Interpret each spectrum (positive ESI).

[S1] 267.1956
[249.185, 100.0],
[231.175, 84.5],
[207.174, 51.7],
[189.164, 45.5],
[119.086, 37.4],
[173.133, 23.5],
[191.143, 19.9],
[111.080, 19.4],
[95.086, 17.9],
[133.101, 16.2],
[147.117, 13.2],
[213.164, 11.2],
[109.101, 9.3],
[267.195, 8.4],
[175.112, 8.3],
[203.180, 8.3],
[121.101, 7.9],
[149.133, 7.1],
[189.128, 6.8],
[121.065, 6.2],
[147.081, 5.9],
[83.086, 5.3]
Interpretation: Composition C16H27O3+; not identified further. Retention 496 s.
Peak assignments: m/z 267.195 C16H27O3+ (precursor); m/z 249.185 C16H25O2+ (loss of H2O); m/z 231.175 C16H23O+ (loss of 2 H2O); m/z 213.164 C16H21+ (loss of 3 H2O); m/z 207.174 C14H23O+ (loss of C2H4O2); m/z 203.180 C15H23+ (loss of CH2O2 + H2O); m/z 191.143 C13H19O+ (loss of C3H8O2); m/z 189.164 C14H21+ (loss of C2H6O3); m/z 189.128 C13H17O+ (loss of C3H10O2); m/z 173.133 C13H17+ (loss of C3H10O3); m/z 149.133 C11H17+; m/z 147.117 C11H15+; m/z 133.101 C10H13+; m/z 121.101 C9H13+; m/z 121.065 C8H9O+; m/z 119.086 C9H11+; m/z 111.080 C7H11O+; m/z 109.101 C8H13+; m/z 95.086 C7H11+; m/z 83.086 C6H11+

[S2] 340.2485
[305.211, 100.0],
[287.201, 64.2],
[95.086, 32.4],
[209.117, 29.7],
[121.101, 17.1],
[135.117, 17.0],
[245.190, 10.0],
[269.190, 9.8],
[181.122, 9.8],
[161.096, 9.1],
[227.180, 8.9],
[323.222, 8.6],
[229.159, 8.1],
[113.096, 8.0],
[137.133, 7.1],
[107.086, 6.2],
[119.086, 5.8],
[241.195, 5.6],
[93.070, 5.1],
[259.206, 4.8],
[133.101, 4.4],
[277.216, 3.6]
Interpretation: Level 3: related to the [M+NH4]+ ion of Oxandrolone, CC12COC(=O)CC1CCC1C2CCC2(C)C1CCC2(C)O, with +O (+15.9949 Da). That gives C19H30O4 ([M+NH4]+). The link is tentative. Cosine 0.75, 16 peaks. Retention 499 s.
Peak assignments: m/z 323.222 C19H31O4+ (loss of NH3); m/z 305.211 C19H29O3+ (loss of H2O + NH3); m/z 287.201 C19H27O2+ (loss of 2 H2O + NH3); m/z 269.190 C19H25O+ (loss of H9NO3); m/z 245.190 C17H25O+ (loss of C2H9NO3); m/z 135.117 C10H15+; m/z 133.101 C10H13+; m/z 121.101 C9H13+; m/z 119.086 C9H11+; m/z 107.086 C8H11+; m/z 95.086 C7H11+; m/z 93.070 C7H9+

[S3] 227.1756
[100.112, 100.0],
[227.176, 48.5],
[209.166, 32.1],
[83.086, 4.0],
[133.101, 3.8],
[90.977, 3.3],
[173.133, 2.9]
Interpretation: Composition C12H23N2O2+; not identified further. Retention 499 s.
Peak assignments: m/z 227.176 C12H23N2O2+ (precursor); m/z 209.166 C12H21N2O+ (loss of H2O); m/z 100.112 C6H14N+

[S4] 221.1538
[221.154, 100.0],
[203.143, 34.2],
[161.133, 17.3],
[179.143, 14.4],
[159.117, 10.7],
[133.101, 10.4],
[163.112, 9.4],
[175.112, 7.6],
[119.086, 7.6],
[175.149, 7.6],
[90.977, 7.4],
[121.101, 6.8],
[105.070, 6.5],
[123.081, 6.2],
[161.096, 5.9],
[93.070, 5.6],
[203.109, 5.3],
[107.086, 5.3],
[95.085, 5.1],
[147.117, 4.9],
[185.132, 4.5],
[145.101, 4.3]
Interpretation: Composition C14H21O2+; not identified further. Retention 500 s.
Peak assignments: m/z 221.154 C14H21O2+ (precursor); m/z 203.143 C14H19O+ (loss of H2O); m/z 185.132 C14H17+ (loss of 2 H2O); m/z 179.143 C12H19O+ (loss of C2H2O); m/z 175.149 C13H19+ (loss of CH2O2); m/z 175.112 C12H15O+ (loss of C2H6O); m/z 163.112 C11H15O+ (loss of C3H6O); m/z 161.133 C12H17+ (loss of C2H4O2); m/z 161.096 C11H13O+ (loss of C3H8O); m/z 159.117 C12H15+ (loss of C2H6O2); m/z 147.117 C11H15+ (loss of C3H6O2); m/z 145.101 C11H13+ (loss of C3H8O2); m/z 133.101 C10H13+ (loss of C4H8O2); m/z 123.081 C8H11O+ (loss of C6H10O); m/z 121.101 C9H13+; m/z 119.086 C9H11+; m/z 107.086 C8H11+; m/z 105.070 C8H9+; m/z 95.085 C7H11+; m/z 93.070 C7H9+

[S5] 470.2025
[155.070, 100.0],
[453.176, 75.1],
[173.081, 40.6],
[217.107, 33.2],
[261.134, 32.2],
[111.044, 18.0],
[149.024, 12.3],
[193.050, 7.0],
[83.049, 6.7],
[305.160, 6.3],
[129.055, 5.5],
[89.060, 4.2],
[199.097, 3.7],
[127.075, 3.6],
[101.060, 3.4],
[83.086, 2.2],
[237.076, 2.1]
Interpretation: Ion C22H32NO10+, likely [M+NH4]+ of C22H28O10; structure open. Class: Carboxylic acids and derivatives. Retention 501 s.
Peak assignments: m/z 453.176 C22H29O10+ (loss of NH3); m/z 305.160 C14H25O7+; m/z 261.134 C12H21O6+; m/z 217.107 C10H17O5+; m/z 193.050 C10H9O4+; m/z 173.081 C8H13O4+; m/z 155.070 C8H11O3+; m/z 149.024 C8H5O3+; m/z 129.055 C6H9O3+; m/z 111.044 C6H7O2+; m/z 89.060 C4H9O2+; m/z 83.049 C5H7O+
Candidates for C22H28O10 [M+NH4]+, with the chance of each: O=C1CCCCC(=O)OCCOCCOC(=O)c2ccccc2C(=O)OCCOCCO1: 0.43; O=C1CCCCC(=O)OCCOCCOC(=O)c2cccc(c2)C(=O)OCCOCCO1: 0.05; O=C1CCCCC(=O)OCCOC(=O)c2ccccc2C(=O)OCCOCCOCCO1 (in silico): 0.04; not listed: 0.48

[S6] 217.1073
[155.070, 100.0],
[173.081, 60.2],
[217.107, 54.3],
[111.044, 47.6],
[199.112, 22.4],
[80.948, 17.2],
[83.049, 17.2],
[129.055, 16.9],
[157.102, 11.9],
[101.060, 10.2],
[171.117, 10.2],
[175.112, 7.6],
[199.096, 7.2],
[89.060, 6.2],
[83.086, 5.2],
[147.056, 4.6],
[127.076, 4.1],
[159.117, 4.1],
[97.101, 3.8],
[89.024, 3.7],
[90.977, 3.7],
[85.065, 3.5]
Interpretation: Composition C10H17O5+; not identified further. Possibly formed in the source. Retention 502 s.
Peak assignments: m/z 217.107 C10H17O5+ (precursor); m/z 199.096 C10H15O4+ (loss of H2O); m/z 173.081 C8H13O4+ (loss of C2H4O); m/z 155.070 C8H11O3+ (loss of C2H6O2); m/z 129.055 C6H9O3+ (loss of C4H8O2); m/z 127.076 C7H11O2+ (loss of C3H6O3); m/z 111.044 C6H7O2+; m/z 101.060 C5H9O2+; m/z 89.060 C4H9O2+; m/z 83.086 C6H11+; m/z 83.049 C5H7O+

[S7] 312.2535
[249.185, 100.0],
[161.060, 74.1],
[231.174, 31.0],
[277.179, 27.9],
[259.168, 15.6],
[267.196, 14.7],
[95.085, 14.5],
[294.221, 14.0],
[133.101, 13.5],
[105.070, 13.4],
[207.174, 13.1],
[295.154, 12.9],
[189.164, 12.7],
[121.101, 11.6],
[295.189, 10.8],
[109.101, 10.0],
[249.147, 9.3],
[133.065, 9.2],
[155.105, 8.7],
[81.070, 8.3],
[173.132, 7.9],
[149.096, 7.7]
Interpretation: Composition C18H34NO3+; not identified further. Retention 503 s.
Peak assignments: m/z 267.196 C16H27O3+ (loss of C2H7N); m/z 249.185 C16H25O2+ (loss of C2H9NO); m/z 231.174 C16H23O+ (loss of C2H11NO2); m/z 207.174 C14H23O+; m/z 149.096 C10H13O+; m/z 133.101 C10H13+; m/z 133.065 C9H9O+; m/z 121.101 C9H13+; m/z 109.101 C8H13+; m/z 105.070 C8H9+; m/z 95.085 C7H11+; m/z 81.070 C6H9+

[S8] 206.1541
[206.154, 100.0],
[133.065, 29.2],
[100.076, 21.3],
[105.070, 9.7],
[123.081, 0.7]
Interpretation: Ion C13H20NO+, likely [M+H]+ of C13H19NO; structure open. Class: Benzene and substituted derivatives. Retention 504 s.
Peak assignments: m/z 206.154 C13H20NO+ (precursor); m/z 133.065 C9H9O+ (loss of C4H11N); m/z 105.070 C8H9+; m/z 100.076 C5H10NO+

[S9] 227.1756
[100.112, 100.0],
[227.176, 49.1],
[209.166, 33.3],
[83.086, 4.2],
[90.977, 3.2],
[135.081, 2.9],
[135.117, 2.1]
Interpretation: Composition C12H23N2O2+; not identified further. Retention 505 s.
Peak assignments: m/z 227.176 C12H23N2O2+ (precursor); m/z 209.166 C12H21N2O+ (loss of H2O); m/z 100.112 C6H14N+; m/z 83.086 C6H11+

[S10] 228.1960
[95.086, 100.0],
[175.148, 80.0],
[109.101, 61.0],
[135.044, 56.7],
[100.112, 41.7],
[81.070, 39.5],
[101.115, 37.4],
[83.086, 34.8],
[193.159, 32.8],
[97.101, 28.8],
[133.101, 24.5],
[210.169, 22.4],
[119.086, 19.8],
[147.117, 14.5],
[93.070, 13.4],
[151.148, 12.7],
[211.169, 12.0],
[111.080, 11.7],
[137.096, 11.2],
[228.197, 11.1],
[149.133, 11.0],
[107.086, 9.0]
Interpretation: Composition C13H26NO2+; not identified further. Retention 506 s.
Peak assignments: m/z 228.197 C13H26NO2+ (precursor); m/z 211.169 C13H23O2+ (loss of NH3); m/z 193.159 C13H21O+ (loss of H2O + NH3); m/z 175.148 C13H19+ (loss of 2 H2O + NH3); m/z 151.148 C11H19+ (loss of C2H7NO2); m/z 149.133 C11H17+ (loss of C2H9NO2); m/z 147.117 C11H15+ (loss of C2H11NO2); m/z 133.101 C10H13+ (loss of C3H13NO2); m/z 119.086 C9H11+; m/z 111.080 C7H11O+; m/z 109.101 C8H13+; m/z 107.086 C8H11+; m/z 100.112 C6H14N+; m/z 97.101 C7H13+; m/z 95.086 C7H11+; m/z 93.070 C7H9+; m/z 83.086 C6H11+; m/z 81.070 C6H9+

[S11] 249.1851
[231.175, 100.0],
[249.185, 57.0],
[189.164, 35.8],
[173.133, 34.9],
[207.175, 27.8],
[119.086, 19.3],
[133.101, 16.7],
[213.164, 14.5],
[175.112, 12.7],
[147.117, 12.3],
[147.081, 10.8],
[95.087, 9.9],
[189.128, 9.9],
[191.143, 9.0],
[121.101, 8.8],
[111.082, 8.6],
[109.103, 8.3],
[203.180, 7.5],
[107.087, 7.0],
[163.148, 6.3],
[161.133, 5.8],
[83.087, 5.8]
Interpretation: Composition C16H25O2+; not identified further. Class: Prenol lipids. Retention 506 s.
Peak assignments: m/z 249.185 C16H25O2+ (precursor); m/z 231.175 C16H23O+ (loss of H2O); m/z 213.164 C16H21+ (loss of 2 H2O); m/z 207.175 C14H23O+ (loss of C2H2O); m/z 203.180 C15H23+ (loss of CH2O2); m/z 191.143 C13H19O+ (loss of C3H6O); m/z 189.164 C14H21+ (loss of C2H4O2); m/z 189.128 C13H17O+ (loss of C3H8O); m/z 175.112 C12H15O+ (loss of C4H10O); m/z 173.133 C13H17+ (loss of C3H8O2); m/z 163.148 C12H19+ (loss of C4H6O2); m/z 161.133 C12H17+ (loss of C4H8O2); m/z 147.117 C11H15+; m/z 147.081 C10H11O+; m/z 133.101 C10H13+; m/z 121.101 C9H13+; m/z 119.086 C9H11+

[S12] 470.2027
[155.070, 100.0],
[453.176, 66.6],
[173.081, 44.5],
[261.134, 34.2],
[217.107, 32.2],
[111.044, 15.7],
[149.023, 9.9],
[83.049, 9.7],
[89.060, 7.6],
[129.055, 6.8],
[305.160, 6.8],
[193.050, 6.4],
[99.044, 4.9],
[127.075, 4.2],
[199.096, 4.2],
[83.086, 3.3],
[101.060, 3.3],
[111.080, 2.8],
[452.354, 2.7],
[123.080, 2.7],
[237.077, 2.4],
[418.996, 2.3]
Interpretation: Ion C22H32NO10+, likely [M+NH4]+ of C22H28O10; structure open. Retention 506 s.
Peak assignments: m/z 453.176 C22H29O10+ (loss of NH3); m/z 305.160 C14H25O7+; m/z 261.134 C12H21O6+; m/z 217.107 C10H17O5+; m/z 199.096 C10H15O4+; m/z 193.050 C10H9O4+; m/z 173.081 C8H13O4+; m/z 155.070 C8H11O3+; m/z 149.023 C8H5O3+; m/z 129.055 C6H9O3+; m/z 127.075 C7H11O2+; m/z 111.044 C6H7O2+; m/z 99.044 C5H7O2+; m/z 89.060 C4H9O2+; m/z 83.049 C5H7O+
Candidates for C22H28O10 [M+NH4]+, with the chance of each: O=C1CCCCC(=O)OCCOCCOC(=O)c2ccccc2C(=O)OCCOCCO1: 0.43; O=C1CCCCC(=O)OCCOCCOC(=O)c2cccc(c2)C(=O)OCCOCCO1: 0.05; O=C1CCCCC(=O)OCCOC(=O)c2ccccc2C(=O)OCCOCCOCCO1 (in silico): 0.04; not listed: 0.48

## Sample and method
Source given for the study: environmental samples
Mass spectrometer: Q Exactive
Sample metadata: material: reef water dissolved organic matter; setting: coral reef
Dataset: Moorea2021 Diel PearlJam Recharge
